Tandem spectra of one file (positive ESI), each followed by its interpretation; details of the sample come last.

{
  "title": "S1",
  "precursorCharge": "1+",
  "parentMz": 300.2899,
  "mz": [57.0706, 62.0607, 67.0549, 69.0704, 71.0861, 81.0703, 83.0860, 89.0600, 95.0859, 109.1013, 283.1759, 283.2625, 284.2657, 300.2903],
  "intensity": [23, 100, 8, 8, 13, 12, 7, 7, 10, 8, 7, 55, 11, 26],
  "annotation": ["C4H9+", "C2H8NO+", "", "C5H9+", "C5H11+", "C6H9+", "C6H11+", "", "C7H11+", "C8H13+", "", "", "", "precursor"]
}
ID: [M+H]+ of Palmitoylethanolamide (C18H37NO2); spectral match. CCCCCCCCCCCCCCCC(=O)NCCO In shorthand, NAE 16:0. Branching and double-bond position are not determined by this spectrum. Class: Organic acids and derivatives / Carboximidic acids and derivatives. Retention 3.2 min.

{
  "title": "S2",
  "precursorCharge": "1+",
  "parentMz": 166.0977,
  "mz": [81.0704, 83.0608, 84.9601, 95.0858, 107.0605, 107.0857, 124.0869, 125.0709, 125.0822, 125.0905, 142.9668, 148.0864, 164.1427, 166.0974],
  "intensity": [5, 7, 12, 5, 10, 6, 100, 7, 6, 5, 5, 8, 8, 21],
  "annotation": ["C6H9+ (C2H3N3O lost)", "C4H7N2+ (C4H5NO lost)", "", "C7H11+ (CHN3O lost)", "C6H7N2+ (C2H5NO lost)", "", "C6H10N3+ (C2H2O lost)", "C6H9N2O+ (C2H3N lost)", "", "", "", "C8H10N3+ (H2O lost)", "", "precursor"]
}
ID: Ion C8H12N3O+, likely [M+H]+ of C8H11N3O; structure open. Retention 3.2 min.

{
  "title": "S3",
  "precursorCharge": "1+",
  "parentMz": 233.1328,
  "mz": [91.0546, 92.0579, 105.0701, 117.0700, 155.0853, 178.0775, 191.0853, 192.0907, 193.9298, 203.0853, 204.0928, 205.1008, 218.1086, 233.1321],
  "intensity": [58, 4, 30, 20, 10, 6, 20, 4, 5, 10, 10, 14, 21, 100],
  "annotation": ["C7H7+", "", "C8H9+", "C9H9+", "C12H11+ (C6H6 lost)", "C14H10+•", "C15H11+ (C3H6 lost)", "", "", "C16H11+ (C2H6 lost)", "", "C16H13+ (C2H4 lost)", "C17H14+•", "precursor"]
}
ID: The ion is C18H17+. Retention 2.5 min.

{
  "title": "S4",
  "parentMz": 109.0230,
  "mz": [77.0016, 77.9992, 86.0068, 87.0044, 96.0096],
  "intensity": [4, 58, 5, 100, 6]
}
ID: No confident match or formula. Retention 2.5 min.

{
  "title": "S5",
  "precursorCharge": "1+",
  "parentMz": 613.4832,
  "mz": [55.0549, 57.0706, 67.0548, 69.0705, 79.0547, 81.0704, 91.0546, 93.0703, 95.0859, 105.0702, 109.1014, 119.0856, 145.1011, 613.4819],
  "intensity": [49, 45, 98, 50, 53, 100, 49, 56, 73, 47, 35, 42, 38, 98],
  "annotation": ["C4H7+", "C4H9+", "C5H7+", "C5H9+", "C6H7+", "C6H9+", "C7H7+", "C7H9+", "C7H11+", "C8H9+", "C8H13+", "C9H11+", "C11H13+", "precursor"]
}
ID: Ion C39H65O5+, likely [M+H]+ of C39H64O5; structure open. Likely class: Glycerolipids. Retention 3.3 min.

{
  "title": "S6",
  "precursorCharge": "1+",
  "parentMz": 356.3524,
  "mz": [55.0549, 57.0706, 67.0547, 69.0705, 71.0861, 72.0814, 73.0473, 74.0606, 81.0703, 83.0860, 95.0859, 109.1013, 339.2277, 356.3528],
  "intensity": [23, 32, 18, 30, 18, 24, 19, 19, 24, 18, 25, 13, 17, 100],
  "annotation": ["C4H7+", "C4H9+", "C5H7+", "C5H9+", "C5H11+", "", "", "", "C6H9+", "C6H11+", "C7H11+", "C8H13+", "", "precursor"]
}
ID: The ion is C22H46NO2+. Retention 3.2 min.

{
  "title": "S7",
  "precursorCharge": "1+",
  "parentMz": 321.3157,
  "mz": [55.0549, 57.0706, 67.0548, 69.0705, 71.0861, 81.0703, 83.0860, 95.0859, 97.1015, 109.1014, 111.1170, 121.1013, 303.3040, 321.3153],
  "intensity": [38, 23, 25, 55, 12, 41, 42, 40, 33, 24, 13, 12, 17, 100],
  "annotation": ["C4H7+", "C4H9+", "C5H7+", "C5H9+", "C5H11+", "C6H9+", "C6H11+", "C7H11+", "C7H13+", "C8H13+", "C8H15+", "C9H13+", "", "precursor"]
}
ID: The ion is C22H41O+. Likely class: Fatty Acyls. Retention 3.2 min.

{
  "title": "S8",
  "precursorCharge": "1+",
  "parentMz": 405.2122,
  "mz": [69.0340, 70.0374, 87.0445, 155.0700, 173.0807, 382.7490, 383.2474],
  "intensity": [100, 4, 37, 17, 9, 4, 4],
  "annotation": ["C4H5O+", "", "C4H7O2+", "C8H11O3+", "C8H13O4+", "", ""]
}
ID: Ion C19H33O9+, likely [M+H]+ of C19H32O9; structure open. Likely class: Carboxylic acids and derivatives. Retention 2.8 min.
Chance of each structure for C19H32O9 [M+H]+: CC(O)CC(=O)OC(C)CC(=O)OC(C)CC(=O)OC(C)CC(=O)OC(C)C (in silico) (20%); not listed (80%)

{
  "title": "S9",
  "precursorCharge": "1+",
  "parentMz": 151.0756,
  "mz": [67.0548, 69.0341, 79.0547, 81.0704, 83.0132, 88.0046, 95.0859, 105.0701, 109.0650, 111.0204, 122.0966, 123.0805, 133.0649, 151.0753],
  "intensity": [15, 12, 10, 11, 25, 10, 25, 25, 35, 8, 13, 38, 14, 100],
  "annotation": ["C5H7+ (C4H4O2 lost)", "C4H5O+ (C5H6O lost)", "C6H7+ (C3H4O2 lost)", "C6H9+ (C3H2O2 lost)", "C4H3O2+ (C5H8 lost)", "", "C7H11+ (C2O2 lost)", "C8H9+ (CH2O2 lost)", "C7H9O+ (C2H2O lost)", "", "", "C8H11O+ (CO lost)", "C9H9O+ (H2O lost)", "precursor"]
}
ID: The ion is C9H11O2+. Retention 3.3 min.

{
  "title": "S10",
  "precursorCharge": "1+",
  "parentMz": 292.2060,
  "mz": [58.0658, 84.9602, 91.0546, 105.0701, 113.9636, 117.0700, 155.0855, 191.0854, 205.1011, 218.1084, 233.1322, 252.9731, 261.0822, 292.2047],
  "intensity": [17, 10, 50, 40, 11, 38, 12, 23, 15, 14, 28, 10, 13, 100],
  "annotation": ["C3H8N+", "", "C7H7+", "C8H9+", "", "C9H9+", "C12H11+", "C15H11+", "C16H13+ (C5H13N lost)", "", "C18H17+ (C3H9N lost)", "", "", "precursor"]
}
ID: Ion C21H26N+, likely [M+H]+ of C21H25N; structure open. Likely class: Dibenzocycloheptenes. Retention 2.7 min.
Chance of each structure: CCN(C)CCC=C1c2ccccc2CCc2ccccc21 as [M+H]+ (30%); CC(C)NCCC=C1c2ccccc2CCc2ccccc21 as [M+H]+ (17%); C[N+](C)(C)CCC=C1c2ccccc2CCc2ccccc21 as [M]+ (6%); not listed (47%)

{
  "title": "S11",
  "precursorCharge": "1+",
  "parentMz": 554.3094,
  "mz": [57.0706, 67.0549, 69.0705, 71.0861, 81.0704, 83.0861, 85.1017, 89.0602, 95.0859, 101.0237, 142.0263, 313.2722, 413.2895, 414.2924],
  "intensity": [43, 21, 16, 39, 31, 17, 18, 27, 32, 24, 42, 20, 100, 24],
  "annotation": ["C4H9+", "C5H7+", "C5H9+", "C5H11+", "C6H9+", "C6H11+", "C6H13+", "C4H9O2+", "C7H11+", "C4H5O3+", "C2H9NO4P+", "", "C23H41O6+", ""]
}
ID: The ion is C25H49NO10P+. Likely class: Glycerophospholipids. Retention 3.0 min.

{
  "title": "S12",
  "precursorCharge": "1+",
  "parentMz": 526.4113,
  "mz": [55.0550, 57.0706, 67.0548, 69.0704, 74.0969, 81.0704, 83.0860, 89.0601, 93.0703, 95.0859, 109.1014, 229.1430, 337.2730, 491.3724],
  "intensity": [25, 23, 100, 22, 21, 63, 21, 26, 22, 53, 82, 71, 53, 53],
  "annotation": ["C4H7+", "C4H9+", "C5H7+", "C5H9+", "", "C6H9+", "C6H11+", "", "C7H9+", "C7H11+", "C8H13+", "C12H21O4+", "", "C30H51O5+ (H2O + NH3 lost)"]
}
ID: The ion is C30H56NO6+. Retention 3.2 min.

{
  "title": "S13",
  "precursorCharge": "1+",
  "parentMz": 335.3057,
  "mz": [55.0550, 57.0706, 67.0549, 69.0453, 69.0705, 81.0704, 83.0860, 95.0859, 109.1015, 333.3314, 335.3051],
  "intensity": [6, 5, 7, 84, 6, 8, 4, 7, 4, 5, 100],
  "annotation": ["C4H7+", "C4H9+", "C5H7+", "C3H5N2+", "C5H9+", "C6H9+", "C6H11+", "C7H11+", "C8H13+", "", "precursor"]
}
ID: The ion is C21H39N2O+. Retention 3.3 min.

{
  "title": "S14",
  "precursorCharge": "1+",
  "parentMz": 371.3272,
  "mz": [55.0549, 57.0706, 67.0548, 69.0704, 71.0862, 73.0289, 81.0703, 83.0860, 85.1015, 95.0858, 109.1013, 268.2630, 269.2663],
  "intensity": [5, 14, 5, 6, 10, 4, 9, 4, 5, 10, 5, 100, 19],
  "annotation": ["C4H7+", "C4H9+", "C5H7+", "C5H9+", "C5H11+", "", "C6H9+", "C6H11+", "C6H13+", "C7H11+", "C8H13+", "C17H34NO+", ""]
}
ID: Formula C21H43N2O3, ion [M]+. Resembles Myristamidopropyl betaine (CCCCCCCCCCCCCC(=O)NCCC[N+](C)(C)CC(=O)O) but not peak for peak; possibly an isomer. Chain, branch and double-bond positions are not determined. Retention 2.8 min.

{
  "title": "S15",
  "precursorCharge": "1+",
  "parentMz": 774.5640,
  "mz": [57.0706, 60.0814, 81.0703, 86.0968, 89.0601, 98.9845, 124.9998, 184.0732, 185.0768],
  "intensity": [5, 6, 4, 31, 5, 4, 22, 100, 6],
  "annotation": ["C4H9+", "C3H10N+", "C6H9+", "C5H12N+", "", "H4O4P+", "C2H6O4P+", "C5H15NO4P+", ""]
}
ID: The ion is C42H81NO9P+. Likely class: Glycerophospholipids. Retention 3.1 min.

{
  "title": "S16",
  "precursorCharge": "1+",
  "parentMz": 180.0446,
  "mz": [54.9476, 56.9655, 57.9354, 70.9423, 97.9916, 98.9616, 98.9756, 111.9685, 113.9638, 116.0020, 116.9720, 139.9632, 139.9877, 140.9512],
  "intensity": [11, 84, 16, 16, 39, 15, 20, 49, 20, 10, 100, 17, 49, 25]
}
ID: Unknown. Retention 0.7 min.

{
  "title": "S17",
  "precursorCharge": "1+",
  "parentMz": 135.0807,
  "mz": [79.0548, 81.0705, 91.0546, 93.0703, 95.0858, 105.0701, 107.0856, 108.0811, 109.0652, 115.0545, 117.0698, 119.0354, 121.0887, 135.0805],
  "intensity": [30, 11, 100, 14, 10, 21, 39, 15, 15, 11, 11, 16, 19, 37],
  "annotation": ["C6H7+ (C3H4O lost)", "C6H9+ (C3H2O lost)", "C7H7+ (C2H4O lost)", "C7H9+ (C2H2O lost)", "", "C8H9+ (CH2O lost)", "C8H11+ (CO lost)", "", "C7H9O+ (C2H2 lost)", "", "C9H9+ (H2O lost)", "", "", "precursor"]
}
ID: The ion is C9H11O+. Retention 2.9 min.

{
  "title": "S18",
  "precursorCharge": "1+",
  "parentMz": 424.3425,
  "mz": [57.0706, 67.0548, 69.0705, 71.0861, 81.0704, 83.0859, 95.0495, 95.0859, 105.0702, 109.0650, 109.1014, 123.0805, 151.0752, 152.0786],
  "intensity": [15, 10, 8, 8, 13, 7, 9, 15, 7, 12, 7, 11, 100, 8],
  "annotation": ["C4H9+", "C5H7+", "C5H9+", "C5H11+", "C6H9+", "C6H11+", "C6H7O+", "C7H11+", "C8H9+", "C7H9O+", "C8H13+", "C8H11O+", "C9H11O2+", ""]
}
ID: Precursor ion composition C25H46NO4+; no structure assigned. Retention 3.3 min.

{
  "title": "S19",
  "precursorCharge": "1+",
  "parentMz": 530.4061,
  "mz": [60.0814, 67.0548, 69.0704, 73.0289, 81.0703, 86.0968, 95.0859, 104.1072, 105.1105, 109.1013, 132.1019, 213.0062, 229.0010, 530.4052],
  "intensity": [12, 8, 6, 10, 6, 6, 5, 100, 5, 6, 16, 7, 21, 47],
  "annotation": ["C3H10N+", "C5H7+", "C5H9+", "C3H5O2+", "C6H9+", "C5H12N+", "C7H11+", "C5H14NO+", "", "C8H13+", "C6H14NO2+", "", "", "precursor"]
}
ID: The ion is C29H56NO7+. Retention 3.2 min.
Chance of each structure for C29H55NO7 [M+H]+: CCCCCCCCCC=CCCCCCCCC(=O)OCC(O)COC(OCC[N+](C)(C)C)C(=O)[O-] (25%); not listed (75%)

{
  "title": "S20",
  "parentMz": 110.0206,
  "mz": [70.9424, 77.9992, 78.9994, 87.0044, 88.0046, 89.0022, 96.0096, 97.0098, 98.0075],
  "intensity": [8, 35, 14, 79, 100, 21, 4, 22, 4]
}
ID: No annotation. Retention 1.7 min.

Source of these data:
Acquired on: Q Exactive Plus
Run type: standard
Method: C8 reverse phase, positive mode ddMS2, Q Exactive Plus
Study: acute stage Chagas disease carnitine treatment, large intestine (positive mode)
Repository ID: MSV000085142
